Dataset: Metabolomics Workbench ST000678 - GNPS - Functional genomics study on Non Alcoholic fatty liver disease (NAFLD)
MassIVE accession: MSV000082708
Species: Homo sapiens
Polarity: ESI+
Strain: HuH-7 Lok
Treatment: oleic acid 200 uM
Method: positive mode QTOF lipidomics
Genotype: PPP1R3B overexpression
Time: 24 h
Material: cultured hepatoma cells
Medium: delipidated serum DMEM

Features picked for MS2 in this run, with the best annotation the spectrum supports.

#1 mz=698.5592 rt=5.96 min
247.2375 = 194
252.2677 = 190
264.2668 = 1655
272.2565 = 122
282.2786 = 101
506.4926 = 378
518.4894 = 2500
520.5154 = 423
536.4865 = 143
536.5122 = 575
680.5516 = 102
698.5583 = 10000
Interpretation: hexosylceramide; HexCer 18:1;O2/16:1; C40H75NO8; [M+H]+. Double-bond positions are not determined.
Peaks:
- 252.2677 = C17H34N+
- 282.2786 = C18H36NO+
- 506.4926 = C33H64NO2+ (C7H12O6 lost)
- 698.5583 = C40H76NO8+ precursor

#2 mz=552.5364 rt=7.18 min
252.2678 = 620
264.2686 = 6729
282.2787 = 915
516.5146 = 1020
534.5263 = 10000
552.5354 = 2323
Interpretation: Lipid: Cer 18:1;O2/17:0 (C35H69NO3, [M+H]+).
Peaks:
- 252.2678 = C17H34N+
- 264.2686 = C18H34N+
- 282.2787 = C18H36NO+
- 516.5146 = C35H66NO+ (2 H2O lost)
- 534.5263 = C35H68NO2+ (H2O lost)
- 552.5354 = C35H70NO3+ precursor

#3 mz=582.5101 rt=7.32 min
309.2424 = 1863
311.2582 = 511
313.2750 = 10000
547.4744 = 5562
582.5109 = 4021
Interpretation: Fragments are those of a diacylglycerol. Mass fits DG 16:0_16:2, C35H64O5, as [M+NH4]+. Chain lengths come from the fragments; sn-positions and double-bond positions are open.
Peaks:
- 309.2424 = C19H33O3+
- 311.2582 = C19H35O3+
- 313.2750 = C19H37O3+
- 547.4744 = C35H63O4+ (H2O + NH3 lost)
- 582.5109 = C35H68NO5+ precursor
